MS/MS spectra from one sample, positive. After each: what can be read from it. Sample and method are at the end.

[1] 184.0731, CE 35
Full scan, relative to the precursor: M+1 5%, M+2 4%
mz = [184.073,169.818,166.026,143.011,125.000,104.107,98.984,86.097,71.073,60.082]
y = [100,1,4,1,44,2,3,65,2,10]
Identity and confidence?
Composition C5H15NO4P+; not identified further. Estimated probability 1.00. Eluted at 464 s.
Annotated peaks: 60.082 C3H10N+ | 86.097 C5H12N+ (loss of H3PO4) | 98.984 H4O4P+ (loss of C5H11N) | 125.000 C2H6O4P+ (loss of C3H9N) | 184.073 C5H15NO4P+ (precursor)

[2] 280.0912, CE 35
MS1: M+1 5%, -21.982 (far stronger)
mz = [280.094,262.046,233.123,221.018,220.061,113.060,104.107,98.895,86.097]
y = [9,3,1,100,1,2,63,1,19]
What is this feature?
Best structure, with high confidence: Glycero-3-phosphocholine, C[N+](C)(C)CCOP(=O)([O-])OCC(O)CO (C8H20NO6P, [M+Na]+). Class: Glycerophospholipids. Estimated probability 0.98. Eluted at 420 s.
Structure candidates for C8H20NO6P [M+Na]+, most likely first: Glycero-3-phosphocholine, C[N+](C)(C)CCOP(=O)([O-])OCC(O)CO: 0.98 | not listed: 0.02
Annotated peaks: 86.097 C5H12N+ | 104.107 C5H14NO+ choline | 221.018 C5H11NaO6P+ from *CCOP(=O)([O-])OCC(O)CO | 280.094 C8H20NNaO6P+ (precursor)

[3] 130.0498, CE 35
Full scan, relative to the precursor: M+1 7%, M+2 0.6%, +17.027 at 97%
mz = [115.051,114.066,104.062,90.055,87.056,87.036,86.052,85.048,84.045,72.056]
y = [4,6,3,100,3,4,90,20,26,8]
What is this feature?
Composition C5H8NO3+; not identified further. This ion alone may not settle the call. Estimated probability 0.95. Eluted at 452 s.
Annotated peaks: 84.045 C4H6NO+ (loss of CH2O2)

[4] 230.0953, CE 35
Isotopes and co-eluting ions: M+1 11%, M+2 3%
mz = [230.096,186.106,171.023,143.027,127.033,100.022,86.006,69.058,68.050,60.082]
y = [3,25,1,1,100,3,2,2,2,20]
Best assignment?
[M+H]+ of Ergothioneine (C9H15N3O2S); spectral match. [nH]1cc(CC(C(=O)[O-])[N+](C)(C)C)[nH]c1=S. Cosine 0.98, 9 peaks. Eluted at 421 s.
Annotated peaks: 60.082 C3H10N+ protonated trimethylamine | 68.050 C4H6N+ | 86.006 C3H4NS+ | 100.022 C4H6NS+ | 127.033 C5H7N2S+ | 143.027 C5H7N2OS+ (loss of C4H9NO) | 171.023 C6H7N2O2S+ (loss of C3H9N) | 186.106 C8H16N3S+ (loss of CO2) | 230.096 C9H16N3O2S+ (precursor)

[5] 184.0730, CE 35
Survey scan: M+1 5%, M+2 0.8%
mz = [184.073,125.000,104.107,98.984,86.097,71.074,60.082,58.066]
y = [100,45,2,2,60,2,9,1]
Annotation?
Composition C5H15NO4P+; not identified further. Estimated probability 1.00. Eluted at 486 s.
Annotated peaks: 60.082 C3H10N+ | 86.097 C5H12N+ (loss of H3PO4) | 125.000 C2H6O4P+ (loss of C3H9N) | 184.073 C5H15NO4P+ (precursor)

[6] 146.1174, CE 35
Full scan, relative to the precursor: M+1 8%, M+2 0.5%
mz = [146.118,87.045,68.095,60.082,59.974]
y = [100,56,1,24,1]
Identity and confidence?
Composition C7H16NO2+; not identified further. Estimated probability 1.00. Eluted at 389 s.
Annotated peaks: 60.082 C3H10N+ (loss of C4H6O2) | 87.045 C4H7O2+ (loss of C3H9N) | 146.118 C7H16NO2+ (precursor)

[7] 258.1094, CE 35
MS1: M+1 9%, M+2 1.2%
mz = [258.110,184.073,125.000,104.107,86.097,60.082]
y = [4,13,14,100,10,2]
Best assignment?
Putatively Glycero-3-phosphocholine (C8H21NO6P, [M]+): C[N+](C)(C)CCOP(=O)(O)OCC(O)CO. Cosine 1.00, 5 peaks. Eluted at 432 s.
Annotated peaks: 60.082 C3H10N+ | 86.097 C5H12N+ | 104.107 C5H14NO+ | 125.000 C2H6O4P+ | 184.073 C5H15NO4P+ (loss of C3H6O2) | 258.110 C8H21NO6P+ (precursor)

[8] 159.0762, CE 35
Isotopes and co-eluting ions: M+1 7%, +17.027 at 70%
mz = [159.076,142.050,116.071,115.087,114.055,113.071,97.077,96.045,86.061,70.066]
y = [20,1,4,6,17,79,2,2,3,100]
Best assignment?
Likely formula C6H10N2O3 ([M+H]+, ion C6H11N2O3+). Class: Carboxylic acids and derivatives. Estimated probability 0.86. Eluted at 474 s.
Structure candidates for C6H10N2O3 [M+H]+, most likely first: NC(CCCN=C=O)C(=O)O (in silico): 0.09 | 2-oxo-1,3-diazepane-4-carboxylic acid, O=C1NCCCC(C(=O)O)N1: 0.07 | not listed: 0.84
Annotated peaks: 70.066 C4H8N+ (loss of C2H3NO3) | 113.071 C5H9N2O+ (loss of CH2O2) | 114.055 C5H8NO2+ (loss of CH3NO) | 115.087 C5H11N2O+ (loss of CO2) | 159.076 C6H11N2O3+ (precursor)

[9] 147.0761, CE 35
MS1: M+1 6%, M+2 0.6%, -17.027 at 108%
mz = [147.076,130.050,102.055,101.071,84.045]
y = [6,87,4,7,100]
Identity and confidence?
Best structure, with high confidence: Glutamine, NC(=O)CCC(N)C(=O)O (C5H10N2O3, [M+H]+). Class: Carboxylic acids and derivatives. Estimated probability 0.91. Eluted at 432 s.
Structure candidates for C5H10N2O3 [M+H]+, most likely first: Glutamine, NC(=O)CCC(N)C(=O)O: 0.91 | not listed: 0.09
Annotated peaks: 84.045 C4H6NO+ (loss of CH5NO2) | 101.071 C4H9N2O+ (loss of CH2O2) | 130.050 C5H8NO3+ (loss of NH3) | 147.076 C5H11N2O3+ (precursor)

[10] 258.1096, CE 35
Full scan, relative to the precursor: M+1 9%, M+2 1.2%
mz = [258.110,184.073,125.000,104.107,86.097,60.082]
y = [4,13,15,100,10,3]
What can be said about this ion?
Level 2: Glycero-3-phosphocholine | C8H21NO6P | [M]+ | O(CC(O)CO)P(=O)(O)OCC[N+](C)(C)C. (Lipids and lipid-like molecules / Glycerophospholipids). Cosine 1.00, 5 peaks. Eluted at 411 s.
Annotated peaks: 60.082 C3H10N+ | 86.097 C5H12N+ | 104.107 C5H14NO+ | 125.000 C2H6O4P+ | 184.073 C5H15NO4P+ (loss of C3H6O2) | 258.110 C8H21NO6P+ (precursor)

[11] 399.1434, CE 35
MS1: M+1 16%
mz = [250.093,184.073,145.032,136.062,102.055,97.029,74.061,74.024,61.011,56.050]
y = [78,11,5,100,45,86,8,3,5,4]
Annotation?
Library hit: S-adenosyl-L-methionine; C15H22N6O5S; [M+H]+; C[S+](CCC(N)C(=O)[O-])CC1OC(n2cnc3c(N)ncnc32)C(O)C1O. (Nucleosides, nucleotides, and analogues / 5-deoxyribonucleosides). Eluted at 483 s.
Annotated peaks: 56.050 C3H6N+ | 61.011 C2H5S+ | 74.024 C2H4NO2+ | 74.061 C3H8NO+ | 97.029 C5H5O2+ | 102.055 C4H8NO2+ | 136.062 C5H6N5+ protonated adenine | 145.032 C6H9O2S+ | 250.093 C10H12N5O3+ from *CC1OC(n2cnc3c(N)ncnc32)C(O)C1O

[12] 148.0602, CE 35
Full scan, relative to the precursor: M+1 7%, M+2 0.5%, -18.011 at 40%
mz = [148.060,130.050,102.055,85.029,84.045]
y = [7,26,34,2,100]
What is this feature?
Best structure, with high confidence: glutamic acid, NC(CCC(=O)O)C(=O)O (C5H9NO4, [M+H]+). Class: Carboxylic acids and derivatives. Estimated probability 0.94. Eluted at 467 s.
Structure candidates for C5H9NO4 [M+H]+, most likely first: glutamic acid, NC(CCC(=O)O)C(=O)O: 0.94 | not listed: 0.06
Annotated peaks: 84.045 C4H6NO+ (loss of CH2O2 + H2O) | 102.055 C4H8NO2+ (loss of CH2O2) | 130.050 C5H8NO3+ (loss of H2O) | 148.060 C5H10NO4+ (precursor)

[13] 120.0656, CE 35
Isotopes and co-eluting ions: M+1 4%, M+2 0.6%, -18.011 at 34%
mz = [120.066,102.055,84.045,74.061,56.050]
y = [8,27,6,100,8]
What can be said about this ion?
Likely formula C4H9NO3 ([M+H]+, ion C4H10NO3+). Class: Carboxylic acids and derivatives. Estimated probability 1.00. Eluted at 408 s.
Structure candidates for C4H9NO3 [M+H]+, most likely first: threonine, CC(O)C(N)C(=O)O: 0.16 | not listed: 0.84
Annotated peaks: 56.050 C3H6N+ (loss of CH2O2 + H2O) | 74.061 C3H8NO+ (loss of CH2O2) | 84.045 C4H6NO+ (loss of 2 H2O) | 102.055 C4H8NO2+ (loss of H2O) | 120.066 C4H10NO3+ (precursor)

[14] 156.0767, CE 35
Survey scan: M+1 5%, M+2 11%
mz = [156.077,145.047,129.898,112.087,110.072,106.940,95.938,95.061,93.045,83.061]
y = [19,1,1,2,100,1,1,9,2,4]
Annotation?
Best structure, with high confidence: histidine, NC(Cc1c[nH]cn1)C(=O)O (C6H9N3O2, [M+H]+). Class: Carboxylic acids and derivatives. Estimated probability 0.90. Eluted at 392 s.
Structure candidates for C6H9N3O2 [M+H]+, most likely first: histidine, NC(Cc1c[nH]cn1)C(=O)O: 0.90 | not listed: 0.10
Annotated peaks: 95.061 C5H7N2+ (loss of CH3NO2) | 110.072 C5H8N3+ histidine immonium | 156.077 C6H10N3O2+ (precursor)

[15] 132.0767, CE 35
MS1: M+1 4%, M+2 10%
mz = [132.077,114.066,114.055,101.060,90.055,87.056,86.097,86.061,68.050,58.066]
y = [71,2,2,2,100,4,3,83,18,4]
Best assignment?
Neutral formula C4H9N3O2 ([M+H]+); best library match Creatine, SMILES C(C(=O)O)N(C)C(=N)N. Belongs to Organic acids and derivatives / Carboxylic acids and derivatives. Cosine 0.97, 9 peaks. Eluted at 408 s.
Annotated peaks: 58.066 C3H8N+ (loss of CH2N2O2) | 87.056 C3H7N2O+ (loss of CH3NO) | 90.055 C3H8NO2+ (loss of CH2N2) | 114.066 C4H8N3O+ (loss of H2O) | 132.077 C4H10N3O2+ (precursor)

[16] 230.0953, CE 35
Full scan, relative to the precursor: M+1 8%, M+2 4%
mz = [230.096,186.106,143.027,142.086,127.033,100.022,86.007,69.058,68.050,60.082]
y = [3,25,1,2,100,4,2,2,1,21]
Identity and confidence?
Putatively Ergothioneine (C9H16N3O2S, [M]+): C[N+](C)(C)C(Cc1c[nH]c(=S)[nH]1)C(=O)O. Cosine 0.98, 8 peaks. Eluted at 445 s.
Annotated peaks: 60.082 C3H10N+ protonated trimethylamine | 68.050 C4H6N+ | 86.007 C3H4NS+ | 100.022 C4H6NS+ | 127.033 C5H7N2S+ | 186.106 C8H16N3S+ (loss of CO2) | 230.096 C9H16N3O2S+ (precursor)

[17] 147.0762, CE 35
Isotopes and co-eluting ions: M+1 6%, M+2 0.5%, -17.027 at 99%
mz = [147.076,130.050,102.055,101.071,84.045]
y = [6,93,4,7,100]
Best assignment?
Best structure, with high confidence: Glutamine, NC(=O)CCC(N)C(=O)O (C5H10N2O3, [M+H]+). Class: Carboxylic acids and derivatives. Estimated probability 0.91. Eluted at 455 s.
Structure candidates for C5H10N2O3 [M+H]+, most likely first: Glutamine, NC(=O)CCC(N)C(=O)O: 0.91 | not listed: 0.09
Annotated peaks: 84.045 C4H6NO+ (loss of CH5NO2) | 101.071 C4H9N2O+ (loss of CH2O2) | 130.050 C5H8NO3+ (loss of NH3) | 147.076 C5H11N2O3+ (precursor)

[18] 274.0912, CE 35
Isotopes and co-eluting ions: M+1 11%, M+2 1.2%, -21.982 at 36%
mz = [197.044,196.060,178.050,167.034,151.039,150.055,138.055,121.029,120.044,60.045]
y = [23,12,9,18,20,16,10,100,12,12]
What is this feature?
Likely formula C11H19NO9 ([M+H-2H2O]+, ion C11H16NO7+). Class: Organooxygen compounds. Estimated probability 0.91. Eluted at 408 s.
Structure candidates, most likely first: N-acetylneuraminate, CC(=O)NC1C(O)CC(O)(C(=O)O)OC1C(O)C(O)CO as [M+H-2H2O]+: 0.30 | 5-N-Acetyl-2-deoxy-2,3-didehydro-neuraminic acid, CC(=O)NC1C(O)C=C(C(=O)O)OC1C(O)C(O)CO as [M+H-H2O]+: 0.21 | N-acetyl-2,7-anhydro-alpha-neuraminic acid, CC(=O)NC1C(O)CC2(C(=O)O)OC(C(O)CO)C1O2 as [M+H-H2O]+: 0.04 | CC(=O)NC1C2CC(O)(OC1C(O)C(O)CO)C(=O)O2 as [M+H-H2O]+: 0.04 | not listed: 0.41
Annotated peaks: 60.045 C2H6NO+ | 120.044 C7H6NO+ | 121.029 C7H5O2+ | 138.055 C7H8NO2+ | 150.055 C8H8NO2+ | 151.039 C8H7O3+ | 167.034 C8H7O4+ | 178.050 C9H8NO3+ (loss of C2H8O4) | 196.060 C9H10NO4+ (loss of C2H6O3) | 197.044 C9H9O5+ (loss of C2H7NO2)

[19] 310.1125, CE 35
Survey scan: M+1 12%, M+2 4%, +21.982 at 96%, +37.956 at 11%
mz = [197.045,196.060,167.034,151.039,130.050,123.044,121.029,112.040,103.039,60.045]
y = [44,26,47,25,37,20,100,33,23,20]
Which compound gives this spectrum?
Likely formula C11H19NO9 ([M+H]+, ion C11H20NO9+). Class: Organooxygen compounds. Estimated probability 1.00. Eluted at 411 s.
Structure candidates for C11H19NO9 [M+H]+, most likely first: N-acetylneuraminate, CC(=O)NC1C(O)CC(O)(C(=O)O)OC1C(O)C(O)CO: 0.30 | Aceneuramic acid, CC(=O)NC(C(O)CC(=O)C(=O)O)C(O)C(O)C(O)CO: 0.10 | CC(=O)NC1C(O)CC(O)(C(=O)O)OC(C(O)CO)C1O: 0.04 | CC(=O)NC1C(O)CC2(OC1C(O)C(O)CO)OC2(O)O: 0.04 | CC(=O)NC(C(O)C(O)CO)C1OC(O)(C(=O)O)CC1O: 0.04 | not listed: 0.48
Annotated peaks: 60.045 C2H6NO+ | 103.039 C4H7O3+ | 112.040 C5H6NO2+ | 121.029 C7H5O2+ | 123.044 C7H7O2+ | 130.050 C5H8NO3+ | 151.039 C8H7O3+ | 167.034 C8H7O4+ | 196.060 C9H10NO4+ | 197.045 C9H9O5+

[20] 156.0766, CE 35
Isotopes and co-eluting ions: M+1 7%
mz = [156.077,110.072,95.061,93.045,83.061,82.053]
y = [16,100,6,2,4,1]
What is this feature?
Level 2: histidine | C6H9N3O2 | [M+H]+ | [nH]1cncc1CC(N)C(=O)O. Compound class: Carboxylic acids and derivatives. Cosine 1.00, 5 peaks. Eluted at 414 s.
Annotated peaks: 83.061 C4H7N2+ from *Cc1cnc[nH]1 | 93.045 C5H5N2+ (loss of CH5NO2) | 95.061 C5H7N2+ (loss of CH3NO2) | 110.072 C5H8N3+ histidine immonium | 156.077 C6H10N3O2+ (precursor)

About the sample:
Sample origin: Mus musculus
Instrument: Thermo Q Exactive Orbitrap
Genotype: wild type
Material: placenta
Method: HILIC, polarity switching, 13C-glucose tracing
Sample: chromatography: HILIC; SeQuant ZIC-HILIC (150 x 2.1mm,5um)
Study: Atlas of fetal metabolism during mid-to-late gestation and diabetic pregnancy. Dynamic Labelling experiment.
